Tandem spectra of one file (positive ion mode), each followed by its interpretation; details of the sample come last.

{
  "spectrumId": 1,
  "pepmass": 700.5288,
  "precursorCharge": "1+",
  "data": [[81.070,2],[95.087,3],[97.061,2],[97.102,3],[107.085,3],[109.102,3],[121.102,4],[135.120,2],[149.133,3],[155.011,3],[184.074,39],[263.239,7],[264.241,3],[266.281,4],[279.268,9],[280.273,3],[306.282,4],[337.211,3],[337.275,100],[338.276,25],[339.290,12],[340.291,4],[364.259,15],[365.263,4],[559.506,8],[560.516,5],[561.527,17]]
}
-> Ion formula C39H75NO7P+; adduct and structure open. Class: Glycerophospholipids. Observed at 10.5 min.
Fragment ions: 279.268 C19H35O+ | 337.275 C21H37O3+ | 339.290 C21H39O3+ | 560.516 C33H71NO3P+ | 561.527 C37H69O3+

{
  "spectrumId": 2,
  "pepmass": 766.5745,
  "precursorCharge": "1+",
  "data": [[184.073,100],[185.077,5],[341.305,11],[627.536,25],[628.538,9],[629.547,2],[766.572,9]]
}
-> Lipid: PC O-36:5 (C44H80NO7P, [M+H]+). Observed at 11.2 min.
Fragment ions: 341.305 C21H41O3+ | 627.536 C41H71O4+ | 766.572 C44H81NO7P+ (precursor)

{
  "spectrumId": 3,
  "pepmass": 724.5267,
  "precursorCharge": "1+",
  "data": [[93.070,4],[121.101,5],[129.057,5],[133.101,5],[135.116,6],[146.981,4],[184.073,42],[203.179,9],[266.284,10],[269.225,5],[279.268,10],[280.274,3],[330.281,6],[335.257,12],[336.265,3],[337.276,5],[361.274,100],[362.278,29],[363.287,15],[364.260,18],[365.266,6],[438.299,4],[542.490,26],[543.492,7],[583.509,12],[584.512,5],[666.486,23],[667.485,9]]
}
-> Ion formula C41H75NO7P+; adduct and structure open. Observed at 9.3 min.
Fragment ions: 121.101 C9H13+ | 133.101 C10H13+ | 135.116 C10H15+ | 203.179 C15H23+ | 266.284 C18H36N+ | 279.268 C19H35O+ | 335.257 C21H35O3+ | 361.274 C23H37O3+ | 364.260 C18H39NO4P+ | 583.509 C39H67O3+ | 666.486 C38H69NO6P+

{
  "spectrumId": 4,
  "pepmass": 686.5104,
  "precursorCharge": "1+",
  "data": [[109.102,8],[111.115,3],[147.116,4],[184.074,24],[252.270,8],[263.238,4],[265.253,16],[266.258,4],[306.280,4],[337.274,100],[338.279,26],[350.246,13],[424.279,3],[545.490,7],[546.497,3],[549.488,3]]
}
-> Ion formula C38H73NO7P+; adduct and structure open. Class: Glycerophospholipids. Observed at 9.1 min.
Fragment ions: 109.102 C8H13+ | 252.270 C17H34N+ | 263.238 C18H31O+ | 265.253 C18H33O+ | 306.280 C20H36NO+ | 337.274 C21H37O3+ | 350.246 C17H37NO4P+

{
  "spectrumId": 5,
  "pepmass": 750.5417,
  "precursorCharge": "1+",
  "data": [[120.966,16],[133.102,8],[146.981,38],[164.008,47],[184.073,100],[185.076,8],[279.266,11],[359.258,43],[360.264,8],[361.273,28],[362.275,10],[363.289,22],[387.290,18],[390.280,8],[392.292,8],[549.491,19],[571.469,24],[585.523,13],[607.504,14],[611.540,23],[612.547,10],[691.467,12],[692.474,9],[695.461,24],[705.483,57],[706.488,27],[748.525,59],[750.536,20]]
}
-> Ion formula C41H78NNaO7P+; adduct and structure open. This ion alone may not settle the call. Observed at 10.3 min.
Fragment ions: 133.102 C10H13+ | 146.981 C2H5NaO4P+ | 164.008 C2H8NNaO4P+ | 279.266 C17H36NaO+ | 359.258 C23H35O3+ | 363.289 C23H39O3+ | 387.290 C25H39O3+ | 390.280 C27H36NO+ | 571.469 C35H64NaO4+ | 611.540 C39H72NaO3+ | 691.467 C38H69NaO7P+ | 705.483 C39H71NaO7P+ | 750.536 C41H78NNaO7P+ (precursor)

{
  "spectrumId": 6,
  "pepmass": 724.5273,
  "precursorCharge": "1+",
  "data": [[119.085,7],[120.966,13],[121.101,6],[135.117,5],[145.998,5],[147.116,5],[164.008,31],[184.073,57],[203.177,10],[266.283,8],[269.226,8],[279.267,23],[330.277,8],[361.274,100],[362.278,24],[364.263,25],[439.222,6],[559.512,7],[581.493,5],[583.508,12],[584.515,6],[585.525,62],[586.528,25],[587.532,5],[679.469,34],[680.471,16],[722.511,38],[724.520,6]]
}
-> Ion formula C41H75NO7P+; adduct and structure open. Class: Glycerophospholipids. Observed at 9.9 min.
Fragment ions: 121.101 C9H13+ | 135.117 C10H15+ | 147.116 C11H15+ | 266.283 C18H36N+ | 269.226 C20H29+ | 279.267 C19H35O+ | 361.274 C23H37O3+ | 583.508 C39H67O3+ | 584.515 C35H71NO3P+ | 585.525 C39H69O3+ | 679.469 C39H68O7P+ | 724.520 C41H75NO7P+ (precursor)

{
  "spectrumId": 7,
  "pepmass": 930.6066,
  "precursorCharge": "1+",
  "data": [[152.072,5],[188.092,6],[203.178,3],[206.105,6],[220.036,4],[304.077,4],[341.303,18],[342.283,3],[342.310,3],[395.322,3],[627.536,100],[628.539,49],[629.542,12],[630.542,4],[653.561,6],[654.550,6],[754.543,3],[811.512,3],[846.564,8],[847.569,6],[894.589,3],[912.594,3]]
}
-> Ion formula C49H89NO13P+; adduct and structure open. Class: Glycerophospholipids. Observed at 8.8 min.
Fragment ions: 152.072 C8H10NO2+ | 188.092 C8H14NO4+ | 220.036 C7H11NO5P+ | 627.536 C41H71O4+ | 653.561 C40H78O4P+ | 846.564 C48H81NO9P+ | 847.569 C45H84O12P+

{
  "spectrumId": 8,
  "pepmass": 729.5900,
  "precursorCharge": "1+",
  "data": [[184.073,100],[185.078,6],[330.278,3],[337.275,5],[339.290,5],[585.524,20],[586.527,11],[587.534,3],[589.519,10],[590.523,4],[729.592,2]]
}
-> Lipid: SM 36:2;O2 (C41H81N2O6P, [M+H]+). Only the total of carbons and double bonds is known. Observed at 9.9 min.
Fragment ions: 337.275 C21H37O3+ | 339.290 C21H39O3+ | 585.524 C39H69O3+ | 729.592 C41H82N2O6P+ (precursor)

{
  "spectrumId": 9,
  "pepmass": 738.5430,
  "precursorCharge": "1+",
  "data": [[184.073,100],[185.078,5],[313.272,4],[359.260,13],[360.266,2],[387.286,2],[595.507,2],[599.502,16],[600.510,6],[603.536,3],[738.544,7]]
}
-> [M+H]+ of PC O-34:5, C42H76NO7P (rule-based lipid annotation). Observed at 9.1 min.
Fragment ions: 359.260 C23H35O3+ | 599.502 C39H67O4+ | 600.510 C35H71NO4P+ | 738.544 C42H77NO7P+ (precursor)

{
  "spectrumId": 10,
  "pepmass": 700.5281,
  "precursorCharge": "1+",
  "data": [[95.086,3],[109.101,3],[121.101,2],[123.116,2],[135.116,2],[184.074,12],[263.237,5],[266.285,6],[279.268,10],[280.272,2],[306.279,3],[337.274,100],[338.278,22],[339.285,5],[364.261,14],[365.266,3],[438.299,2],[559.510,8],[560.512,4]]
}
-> Ion formula C39H75NO7P+; adduct and structure open. Class: Glycerophospholipids. Observed at 9.9 min.
Fragment ions: 263.237 C18H31O+ | 266.285 C18H36N+ | 279.268 C19H35O+ | 337.274 C21H37O3+ | 364.261 C18H39NO4P+ | 559.510 C37H67O3+

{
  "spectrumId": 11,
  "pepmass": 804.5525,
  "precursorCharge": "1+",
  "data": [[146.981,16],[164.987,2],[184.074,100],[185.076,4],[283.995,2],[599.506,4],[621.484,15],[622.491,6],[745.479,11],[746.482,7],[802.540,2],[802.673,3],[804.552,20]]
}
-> Lipid PC 38:7 (C46H78NO8P, [M+H]+); chains and positions are not fixed. Observed at 9.6 min.
Fragment ions: 621.484 C34H70O7P+ | 745.479 C43H70O8P+ | 804.552 C46H79NO8P+ (precursor)

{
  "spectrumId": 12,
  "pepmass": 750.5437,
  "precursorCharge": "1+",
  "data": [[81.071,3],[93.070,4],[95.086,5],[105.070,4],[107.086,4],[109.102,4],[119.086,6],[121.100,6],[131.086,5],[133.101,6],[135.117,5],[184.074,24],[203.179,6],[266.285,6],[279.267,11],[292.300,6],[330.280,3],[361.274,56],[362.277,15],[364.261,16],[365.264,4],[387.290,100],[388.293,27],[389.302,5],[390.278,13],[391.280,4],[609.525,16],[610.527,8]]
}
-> Ion formula C43H77NO7P+; adduct and structure open. Observed at 9.6 min.
Fragment ions: 95.086 C7H11+ | 119.086 C9H11+ | 121.100 C9H13+ | 131.086 C10H11+ | 133.101 C10H13+ | 135.117 C10H15+ | 203.179 C15H23+ | 266.285 C18H36N+ | 279.267 C19H35O+ | 292.300 C20H38N+ | 361.274 C23H37O3+ | 364.261 C18H39NO4P+ | 387.290 C25H39O3+ | 609.525 C41H69O3+

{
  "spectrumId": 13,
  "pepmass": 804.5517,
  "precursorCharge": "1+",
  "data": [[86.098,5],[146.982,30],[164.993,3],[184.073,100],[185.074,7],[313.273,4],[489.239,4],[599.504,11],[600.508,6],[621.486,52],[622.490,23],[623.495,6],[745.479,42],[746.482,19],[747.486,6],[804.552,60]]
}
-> Ion formula C44H80NNaO8P+; adduct and structure open. Observed at 10.1 min.
Fragment ions: 146.982 C2H5NaO4P+ | 313.273 C19H37O3+ | 600.508 C33H72NNaO4P+ | 745.479 C41H71NaO8P+ | 804.552 C44H80NNaO8P+ (precursor)

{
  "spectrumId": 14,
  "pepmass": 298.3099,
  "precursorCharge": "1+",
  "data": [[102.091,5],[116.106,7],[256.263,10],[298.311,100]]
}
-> Ion C19H40NO+, likely [M+H]+ of C19H39NO; structure open. Observed at 9.3 min.
Fragment ions: 102.091 C5H12NO+ | 116.106 C6H14NO+ | 256.263 C16H34NO+ | 298.311 C19H40NO+ (precursor)

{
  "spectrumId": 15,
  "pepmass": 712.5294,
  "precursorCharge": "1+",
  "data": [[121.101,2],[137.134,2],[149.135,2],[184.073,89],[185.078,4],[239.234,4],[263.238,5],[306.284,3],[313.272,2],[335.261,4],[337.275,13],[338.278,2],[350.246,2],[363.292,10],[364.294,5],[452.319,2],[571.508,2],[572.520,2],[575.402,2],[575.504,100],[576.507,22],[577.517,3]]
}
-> Level 3: PC O-32:4 | C40H74NO7P | [M+H]+. Observed at 9.3 min.
Fragment ions: 263.238 C18H31O+ | 337.275 C21H37O3+ | 575.504 C37H67O4+

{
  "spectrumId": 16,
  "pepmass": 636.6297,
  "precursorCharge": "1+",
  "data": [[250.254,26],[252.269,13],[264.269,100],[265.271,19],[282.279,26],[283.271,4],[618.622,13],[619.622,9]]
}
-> [M+H]+ of Cer 18:1;O2/23:0, C41H81NO3 (rule-based lipid annotation). Observed at 12.9 min.
Fragment ions: 250.254 C17H32N+ | 252.269 C17H34N+ | 264.269 C18H34N+ | 282.279 C18H36NO+ | 618.622 C41H80NO2+

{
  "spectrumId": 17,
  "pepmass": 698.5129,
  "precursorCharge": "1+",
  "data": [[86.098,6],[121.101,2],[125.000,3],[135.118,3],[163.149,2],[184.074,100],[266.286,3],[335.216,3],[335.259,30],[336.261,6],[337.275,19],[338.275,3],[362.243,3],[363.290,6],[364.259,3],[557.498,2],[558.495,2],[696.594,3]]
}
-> Ion formula C39H73NO7P+; adduct and structure open. Class: Glycerophospholipids. Observed at 8.9 min.
Fragment ions: 335.259 C21H35O3+ | 337.275 C21H37O3+ | 363.290 C23H39O3+

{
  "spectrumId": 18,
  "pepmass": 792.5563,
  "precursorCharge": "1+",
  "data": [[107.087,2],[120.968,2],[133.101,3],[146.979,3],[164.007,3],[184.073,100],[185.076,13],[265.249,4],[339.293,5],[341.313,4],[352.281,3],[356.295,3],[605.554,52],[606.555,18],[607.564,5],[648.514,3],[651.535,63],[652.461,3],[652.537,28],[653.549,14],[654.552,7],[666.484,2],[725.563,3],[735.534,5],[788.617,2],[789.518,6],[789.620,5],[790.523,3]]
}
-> Ion formula C45H79NO8P+; adduct and structure open. Observed at 9.3 min.
Fragment ions: 607.564 C39H75O4+ | 651.535 C43H71O4+ | 653.549 C43H73O4+ | 735.534 C43H76O7P+

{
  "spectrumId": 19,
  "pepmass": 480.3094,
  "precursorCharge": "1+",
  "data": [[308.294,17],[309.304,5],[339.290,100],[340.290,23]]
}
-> Ion C23H47NO7P+, likely [M+H]+ of C23H46NO7P; structure open. Class: Glycerophospholipids. Observed at 7.1 min.
Fragment ions: 308.294 C20H38NO+ | 339.290 C21H39O3+

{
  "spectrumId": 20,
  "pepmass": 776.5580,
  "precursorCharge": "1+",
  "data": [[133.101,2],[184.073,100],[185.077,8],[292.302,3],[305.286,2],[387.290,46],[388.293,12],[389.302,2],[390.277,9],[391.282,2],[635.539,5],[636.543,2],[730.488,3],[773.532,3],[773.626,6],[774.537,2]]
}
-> Ion formula C45H79NO7P+; adduct and structure open. Class: Glycerophospholipids. Observed at 9.8 min.
Fragment ions: 387.290 C25H39O3+ | 390.277 C20H41NO4P+ | 635.539 C43H71O3+

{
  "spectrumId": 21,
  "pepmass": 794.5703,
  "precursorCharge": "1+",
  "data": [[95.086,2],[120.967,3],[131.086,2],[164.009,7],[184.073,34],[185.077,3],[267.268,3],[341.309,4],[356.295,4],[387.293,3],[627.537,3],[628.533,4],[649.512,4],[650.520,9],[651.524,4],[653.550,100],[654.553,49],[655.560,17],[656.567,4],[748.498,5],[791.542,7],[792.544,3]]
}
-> Ion formula C45H81NO8P+; adduct and structure open. Observed at 10.6 min.
Fragment ions: 356.295 C24H38NO+ | 653.550 C43H73O4+

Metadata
Source given for the study: food metagenome
Instrument: maXis
Sample: material: meat from femur bones beef; method: dilution 5x
Study: GFOP - subsets - Qemistree
Repository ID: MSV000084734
